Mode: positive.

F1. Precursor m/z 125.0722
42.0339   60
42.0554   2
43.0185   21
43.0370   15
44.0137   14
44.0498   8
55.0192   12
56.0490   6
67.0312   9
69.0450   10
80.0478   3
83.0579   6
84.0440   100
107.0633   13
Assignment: Ion formula C6H9N2O+; adduct and structure open. (p = 0.91).
Peaks: 42.0339 C2H4N+; 43.0185 C2H3O+; 44.0137 CH2NO+; 44.0498 C2H6N+; 56.0490 C3H6N+; 69.0450 C3H5N2+; 84.0440 C4H6NO+

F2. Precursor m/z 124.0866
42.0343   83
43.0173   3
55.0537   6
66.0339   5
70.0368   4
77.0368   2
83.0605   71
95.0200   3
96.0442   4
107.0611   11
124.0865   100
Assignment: Ion formula C6H10N3+; adduct and structure open. (p = 1.00).
Peaks: 42.0343 C2H4N+; 55.0537 C4H7+; 66.0339 C4H4N+; 83.0605 C4H7N2+; 107.0611 C6H7N2+; 124.0865 precursor

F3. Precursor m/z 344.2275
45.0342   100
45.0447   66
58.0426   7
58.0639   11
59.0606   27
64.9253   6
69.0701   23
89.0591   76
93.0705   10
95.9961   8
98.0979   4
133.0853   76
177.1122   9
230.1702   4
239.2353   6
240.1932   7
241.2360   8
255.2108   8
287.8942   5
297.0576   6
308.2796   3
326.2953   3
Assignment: C14H30O8, seen as [M+NH4]+; assigned to heptaethylene glycol, OCCOCCOCCOCCOCCOCCOCCO. (p = 0.93).
Structure candidates for C14H30O8 [M+NH4]+, most likely first: heptaethylene glycol, OCCOCCOCCOCCOCCOCCOCCO 0.93; other 0.07
Peaks: 45.0342 C2H5O+; 69.0701 C5H9+; 89.0591 C4H9O2+; 93.0705 C7H9+; 133.0853 C6H13O3+; 177.1122 C8H17O4+

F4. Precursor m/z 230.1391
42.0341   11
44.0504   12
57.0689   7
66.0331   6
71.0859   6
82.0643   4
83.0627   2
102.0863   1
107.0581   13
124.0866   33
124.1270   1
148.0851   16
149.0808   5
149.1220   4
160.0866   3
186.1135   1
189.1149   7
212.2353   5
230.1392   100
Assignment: Ion formula C12H16N5+; adduct and structure open. (p = 0.94).
Peaks: 42.0341 C2H4N+; 44.0504 C2H6N+; 57.0689 C4H9+; 66.0331 C4H4N+; 71.0859 C5H11+; 82.0643 C5H8N+; 124.0866 C6H10N3+; 149.0808 C7H9N4+; 160.0866 C9H10N3+; 230.1392 precursor

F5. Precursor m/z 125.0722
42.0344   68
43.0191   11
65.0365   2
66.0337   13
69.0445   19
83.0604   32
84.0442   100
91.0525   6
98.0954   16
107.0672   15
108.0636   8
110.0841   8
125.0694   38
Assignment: Ion formula C6H9N2O+; adduct and structure open. (p = 0.92).
Peaks: 42.0344 C2H4N+; 66.0337 C4H4N+; 69.0445 C3H5N2+; 83.0604 C4H7N2+; 84.0442 C4H6NO+; 125.0694 precursor

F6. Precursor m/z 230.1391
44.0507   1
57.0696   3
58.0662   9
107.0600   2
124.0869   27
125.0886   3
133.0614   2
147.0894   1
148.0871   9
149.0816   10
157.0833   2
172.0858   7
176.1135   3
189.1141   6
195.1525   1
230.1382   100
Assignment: Ion formula C12H16N5+; adduct and structure open. Class: Diazines. (p = 1.00).
Peaks: 57.0696 C4H9+; 58.0662 C3H8N+; 107.0600 C6H7N2+; 124.0869 C6H10N3+; 148.0871 C8H10N3+; 149.0816 C7H9N4+; 172.0858 C10H10N3+; 189.1141 C10H13N4+; 230.1382 precursor

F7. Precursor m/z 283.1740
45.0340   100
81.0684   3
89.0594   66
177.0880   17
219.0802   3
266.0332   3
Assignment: C12H26O7, seen as [M+H]+; assigned to Hexaethylene glycol, OCCOCCOCCOCCOCCOCCO. Class: Organooxygen compounds. (p = 0.95).
Structure candidates for C12H26O7 [M+H]+, most likely first: Hexaethylene glycol, OCCOCCOCCOCCOCCOCCO 0.95; other 0.05
Peaks: 45.0340 C2H5O+; 89.0594 C4H9O2+

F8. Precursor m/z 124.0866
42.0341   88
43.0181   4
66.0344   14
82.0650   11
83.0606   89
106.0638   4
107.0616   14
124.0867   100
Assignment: Ion formula C6H10N3+; adduct and structure open. (p = 1.00).
Peaks: 42.0341 C2H4N+; 66.0344 C4H4N+; 82.0650 C5H8N+; 83.0606 C4H7N2+; 124.0867 precursor

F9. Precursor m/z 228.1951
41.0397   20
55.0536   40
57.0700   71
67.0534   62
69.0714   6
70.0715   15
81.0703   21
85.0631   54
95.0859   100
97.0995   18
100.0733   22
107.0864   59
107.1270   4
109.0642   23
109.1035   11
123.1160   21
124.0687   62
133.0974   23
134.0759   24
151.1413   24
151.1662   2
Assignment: Ion formula C13H26NO2+; adduct and structure open. (p = 0.97).
Peaks: 55.0536 C4H7+; 57.0700 C4H9+; 67.0534 C5H7+; 81.0703 C6H9+; 95.0859 C7H11+; 107.0864 C8H11+; 109.0642 C7H9O+; 123.1160 C9H15+

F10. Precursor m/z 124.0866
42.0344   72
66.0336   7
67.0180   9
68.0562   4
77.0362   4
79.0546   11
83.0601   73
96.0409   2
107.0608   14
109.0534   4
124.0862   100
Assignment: Ion formula C6H10N3+; adduct and structure open. (p = 1.00).
Peaks: 42.0344 C2H4N+; 66.0336 C4H4N+; 83.0601 C4H7N2+; 107.0608 C6H7N2+; 124.0862 precursor

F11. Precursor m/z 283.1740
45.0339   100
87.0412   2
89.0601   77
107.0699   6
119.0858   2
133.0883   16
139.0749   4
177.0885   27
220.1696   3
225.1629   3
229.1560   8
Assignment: C12H26O7, seen as [M+H]+; assigned to Hexaethylene glycol, OCCOCCOCCOCCOCCOCCO. (p = 0.95).
Structure candidates for C12H26O7 [M+H]+, most likely first: Hexaethylene glycol, OCCOCCOCCOCCOCCOCCO 0.95; other 0.05
Peaks: 45.0339 C2H5O+; 89.0601 C4H9O2+; 107.0699 C4H11O3+; 139.0749 C8H11O2+

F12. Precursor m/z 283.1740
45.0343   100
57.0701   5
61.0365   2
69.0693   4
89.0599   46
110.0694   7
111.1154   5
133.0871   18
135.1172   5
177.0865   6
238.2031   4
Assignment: C12H26O7, seen as [M+H]+; assigned to Hexaethylene glycol, OCCOCCOCCOCCOCCOCCO. Class: Organooxygen compounds. (p = 0.95).
Structure candidates for C12H26O7 [M+H]+, most likely first: Hexaethylene glycol, OCCOCCOCCOCCOCCOCCO 0.95; other 0.05
Peaks: 45.0343 C2H5O+; 57.0701 C4H9+; 89.0599 C4H9O2+; 135.1172 C10H15+

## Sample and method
Source: Homo sapiens
Acquired on: 6545 Q-TOF LC/MS
Dataset: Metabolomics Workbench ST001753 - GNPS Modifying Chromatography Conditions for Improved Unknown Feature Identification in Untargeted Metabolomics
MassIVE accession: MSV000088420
